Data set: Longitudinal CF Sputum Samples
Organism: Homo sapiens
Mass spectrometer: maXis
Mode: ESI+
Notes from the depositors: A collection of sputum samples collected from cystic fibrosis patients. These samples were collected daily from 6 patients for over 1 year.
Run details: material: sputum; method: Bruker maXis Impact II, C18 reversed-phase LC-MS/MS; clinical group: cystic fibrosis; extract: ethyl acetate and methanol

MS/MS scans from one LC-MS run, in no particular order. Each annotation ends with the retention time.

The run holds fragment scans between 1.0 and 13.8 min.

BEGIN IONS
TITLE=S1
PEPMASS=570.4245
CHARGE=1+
439.329 5
341.263 8
340.262 15
326.245 4
231.171 6 C11H23N2O3+
228.180 10
227.176 81 C12H23N2O2+
213.159 16 C11H21N2O2+
200.183 10
199.180 100 C11H23N2O+
185.164 33 C10H21N2O+
132.100 3
87.096 4
86.093 53
72.076 8
END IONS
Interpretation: C29H56N5O6+; most likely C29H55N5O6 as [M+H]+. No structure assigned. Estimated probability 0.99. Retention time: 5.10 min.

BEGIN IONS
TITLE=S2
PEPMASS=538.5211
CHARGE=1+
295.148 4
283.283 5
282.280 14 C18H36NO+
279.124 4
265.274 25
264.270 100 C18H34N+
255.123 4
252.270 14 C17H34N+
237.110 7
235.132 4
223.093 4
221.114 4
209.078 4
193.084 4
181.083 6
137.056 5
123.040 15
121.058 3
END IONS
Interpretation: [M+H]+ of Cer 18:1;O2/16:0, C34H67NO3 (rule-based lipid annotation). Retention time: 13.01 min.

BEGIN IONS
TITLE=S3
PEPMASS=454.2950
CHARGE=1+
315.276 3
314.280 20
313.276 100
283.283 7
282.281 17
251.127 4
239.240 5
155.008 4
123.039 5
109.100 5 C8H13+
98.979 5
97.062 3
85.097 4
END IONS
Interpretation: Fragments are those of a lysophosphatidylethanolamine. Mass fits LPE 16:0, C21H44NO7P, as [M+H]+. Retention time: 7.70 min.

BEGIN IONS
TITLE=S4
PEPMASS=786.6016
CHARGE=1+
606.555 17
605.553 60
603.535 6 C39H71O4+ loss of C5H14NO4P
600.510 5 C35H71NO4P+ loss of C9H14O4
599.496 4
352.286 6 C21H38NO3+
341.308 7
339.287 6 C21H39O3+
311.143 3
265.255 5
209.078 4
185.075 6
184.073 100 C5H15NO4P+
181.082 5
146.983 7 C4H4O4P+
137.055 6
121.098 4
109.097 4
END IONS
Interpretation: Composition C44H85NO8P+; not identified further. Likely class: Glycerophospholipids. Estimated probability 0.98. Retention time: 9.33 min.

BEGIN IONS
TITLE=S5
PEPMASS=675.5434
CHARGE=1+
673.477 6
385.184 5
329.159 4
295.155 4
293.175 5
279.117 4
265.270 4
264.267 15 C18H34N+
237.112 4
236.239 14
223.095 4
185.073 4
184.073 100 C5H15NO4P+
181.084 5
123.039 18
121.062 4
101.056 7
86.091 9
END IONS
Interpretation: Level 3: SM 32:1;O2 | C37H75N2O6P | [M+H]+. Retention time: 11.21 min.

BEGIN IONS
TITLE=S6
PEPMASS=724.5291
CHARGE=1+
364.264 12 C25H34NO+
362.280 12
361.275 50 C23H37O3+
339.295 10
337.273 15 C21H37O3+
330.283 7
279.266 12 C19H35O+
266.282 14
203.179 7 C15H23+
185.077 11
184.073 100 C5H15NO4P+
137.056 7
135.113 7
123.039 11
121.100 8 C9H13+
109.098 8
93.067 7
81.066 7
END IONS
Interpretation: Composition C41H75NO7P+; not identified further. Likely class: Glycerophospholipids. Estimated probability 0.99. Retention time: 11.62 min.

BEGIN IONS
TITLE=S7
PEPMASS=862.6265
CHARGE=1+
521.515 8
520.511 23 C34H66NO2+
502.501 6
490.500 3 C33H64NO+
283.285 4
282.281 19
265.273 21
264.270 100 C18H34N+
252.269 10 C17H34N+
END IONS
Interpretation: [M+H]+ of Hex2Cer 18:1;O2/16:0, C46H87NO13; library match, given at the level the spectrum supports. Double-bond positions are not determined. Retention time: 11.44 min.

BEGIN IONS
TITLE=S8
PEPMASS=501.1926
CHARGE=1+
313.159 31
296.155 20
295.152 51
294.159 23
293.154 92
276.151 46
275.145 100
266.162 24
265.160 58
260.121 26
251.145 17
205.065 53
179.084 49 C14H11+
171.080 29 C12H11O+
151.090 16
135.079 30
121.062 83
107.081 33
END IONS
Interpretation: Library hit: Fluticasone propionate; C25H31F3O5S; [M+H]+; FCSC(=O)C1(OC(=O)CC)C(C)CC2C3CC(F)C4=CC(=O)C=CC4(C)C3(F)C(O)CC21C. Belongs to Lipids and lipid-like molecules > Steroids and steroid derivatives. Retention time: 7.35 min.

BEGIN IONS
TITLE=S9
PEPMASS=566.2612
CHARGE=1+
352.167 7
336.145 7
335.141 37 C20H19N2O3+
307.145 3
188.112 3
187.106 23
170.062 3
160.094 10
159.090 100 C10H11N2+
144.080 9 C10H10N+
132.078 9
130.062 11
129.102 3
120.079 7
110.068 3
86.092 6
END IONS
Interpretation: C29H36N5O7+; most likely C29H35N5O7 as [M+H]+. No structure assigned. Likely class: Polypeptides. Estimated probability 0.98. Retention time: 4.59 min.
Chance of each structure for C29H35N5O7 [M+H]+: CC(C)C(NC(=O)C(N)CC(=O)O)C(=O)NC(Cc1c[nH]c2ccccc12)C(=O)NC(Cc1ccccc1)C(=O)O (in silico), p=0.13 | CC(C)C(N)C(=O)NC(CC(=O)O)C(=O)NC(Cc1c[nH]c2ccccc12)C(=O)NC(Cc1ccccc1)C(=O)O (in silico), p=0.05 | something else, p=0.82

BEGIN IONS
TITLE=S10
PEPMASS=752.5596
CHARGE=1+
392.294 10
389.302 7
387.289 15 C25H39O3+
363.290 8 C23H39O3+
362.278 18
361.276 60 C26H35N+•
330.281 6
307.302 7
294.318 9
269.227 7 C20H29+
203.180 15 C15H23+
185.076 7
184.073 100 C5H15NO4P+
131.085 7 C10H11+
119.083 11
107.082 6
105.067 7
95.082 11
END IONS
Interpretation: Composition C43H79NO7P+; not identified further. Likely class: Glycerophospholipids. Estimated probability 0.99. Retention time: 11.58 min.

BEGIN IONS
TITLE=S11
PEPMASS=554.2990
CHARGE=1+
389.219 5 C20H29N4O4+ loss of C9H11NO2
279.170 4 C15H23N2O3+
277.137 3
276.135 33 C14H18N3O3+
259.108 12 C14H15N2O3+
248.138 6 C13H18N3O2+
242.083 8
214.156 5
197.128 6 C10H17N2O2+
196.146 3
186.090 6
166.085 10
165.101 53 C7H11N5+•
121.082 7
120.078 100
101.067 3
86.093 8
END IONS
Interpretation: C29H40N5O6+; most likely C29H39N5O6 as [M+H]+. No structure assigned. Likely class: Polypeptides. Estimated probability 1.00. Retention time: 4.74 min.
Chance of each structure for C29H39N5O6 [M+H]+: CC(C)CC(NC(=O)C(CCC(N)=O)NC(=O)C(N)Cc1ccccc1)C(=O)NC(Cc1ccccc1)C(=O)O (in silico), p=0.11 | CCC(C)C(NC(=O)C(CCC(N)=O)NC(=O)C(N)Cc1ccccc1)C(=O)NC(Cc1ccccc1)C(=O)O (in silico), p=0.06 | something else, p=0.83

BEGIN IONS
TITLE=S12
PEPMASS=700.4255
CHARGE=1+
583.350 9
470.264 24 C23H38N2O8+•
359.229 22 C16H31N4O5+
343.208 11
342.205 48
341.221 19 C21H29N2O2+
243.155 11
242.150 60 C11H20N3O3+
230.121 14
229.119 100
225.124 10 C11H17N2O3+
214.155 15 C10H20N3O2+
201.123 74 C9H17N2O3+
197.127 14 C10H17N2O2+
131.116 11
118.084 12
101.067 23
86.093 46
END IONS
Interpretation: C32H58N7O10+; most likely C32H57N7O10 as [M+H]+. No structure assigned. Likely class: Carboxylic acids and derivatives. Estimated probability 0.91. Retention time: 4.91 min.

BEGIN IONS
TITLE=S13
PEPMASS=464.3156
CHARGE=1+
464.311 8 precursor
446.306 5
390.279 7
311.316 6
310.312 24 C20H40NO+ loss of C3H7O5P
294.306 3
293.304 22
292.302 100
155.011 10 C3H8O5P+
98.981 4
95.083 5
END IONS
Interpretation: LPE O-18:2, C23H46NO6P, [M+H]+ (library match). Retention time: 8.10 min.

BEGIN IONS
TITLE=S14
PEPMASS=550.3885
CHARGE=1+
550.386 14 precursor
532.383 5
461.262 3
367.321 10 C23H43O3+ loss of C5H14NO4P
321.214 4
258.108 4
253.102 3
191.108 3
185.078 7
184.073 100 C5H15NO4P+
124.997 4
123.077 4
123.037 7
104.104 43
86.094 4
END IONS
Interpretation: C28H56NO7P, seen as [M+H]+: LPC 20:1. Double-bond position and branching are not determined. Retention time: 8.63 min.

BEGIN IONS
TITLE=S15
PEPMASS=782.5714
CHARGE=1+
782.575 7 precursor
724.498 4
723.497 11
599.502 6
578.526 3
577.518 5
237.113 4
185.079 3
184.073 100
181.088 3
146.980 15
137.057 5 C6H10NaO2+
123.040 5
86.092 4
END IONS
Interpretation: Composition C42H82NNaO8P+; not identified further. Likely class: Glycerophospholipids. Estimated probability 0.97. Retention time: 9.76 min.

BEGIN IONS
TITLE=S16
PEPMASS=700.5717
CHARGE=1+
520.510 7 C34H66NO2+ loss of C6H12O6
340.294 3
339.292 10
337.275 6 C21H37O3+
283.285 3
282.281 16
266.283 3
265.273 20
264.270 100 C18H34N+
252.270 12 C17H34N+
184.073 6
END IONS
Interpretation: HexCer 18:1;O2/16:0, C40H77NO8, [M+H]+; hexosylceramide by its class-specific fragments. Retention time: 11.86 min.

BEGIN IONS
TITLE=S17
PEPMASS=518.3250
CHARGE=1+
518.322 8 precursor
461.263 6 C21H43NaO7P+ loss of C3H7N
460.254 23
459.247 100 C21H41NaO7P+ loss of C3H9N
314.283 5
313.277 28 C22H35N+•
267.122 6
197.079 6 C8H14NaO4+
184.068 13
146.982 22 C2H5NaO4P+
123.038 5
104.104 38
97.059 5
95.082 5
86.092 5
END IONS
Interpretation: Lipid LPC 16:0 (C24H50NO7P, [M+Na]+); chains and positions are not fixed. Estimated probability 0.95. Retention time: 7.73 min.

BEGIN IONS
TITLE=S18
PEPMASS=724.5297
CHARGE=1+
665.479 5
664.470 7 C38H67NO6P+ loss of C3H8O
541.481 4
540.477 13 C36H62NO2+ loss of C5H13O5P
364.267 5
362.280 10
361.275 21
339.292 6
337.275 9
279.269 5 C19H35O+
203.177 5
185.075 8
184.073 100 C5H15NO4P+
137.054 6
124.999 4 C2H6O4P+
123.039 10
97.061 4
86.092 4
END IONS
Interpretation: C41H75NO7P+; most likely C41H74NO7P as [M+H]+. No structure assigned. Estimated probability 0.93. Retention time: 11.11 min.

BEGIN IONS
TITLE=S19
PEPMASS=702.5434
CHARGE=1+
364.264 10 C25H34NO+
341.159 12
340.292 12
339.292 100 C24H37N+•
338.277 12
337.272 36 C21H37O3+
313.277 12 C22H35N+•
279.271 16
266.283 15 C18H36N+
255.119 23
209.078 14
197.078 11
195.101 12 C11H15O3+
184.072 62 C5H15NO4P+
181.086 13 C10H13O3+
137.056 19
123.040 34
83.082 10
END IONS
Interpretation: Composition C39H77NO7P+; not identified further. Estimated probability 0.99. Retention time: 12.03 min.

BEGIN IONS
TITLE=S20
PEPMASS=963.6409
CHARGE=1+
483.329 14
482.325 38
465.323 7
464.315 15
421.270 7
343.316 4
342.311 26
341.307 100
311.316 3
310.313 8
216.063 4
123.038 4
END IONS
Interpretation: Composition C46H97N2O14P2+; not identified further. Likely class: Glycerophospholipids. Estimated probability 0.95. Retention time: 8.43 min.
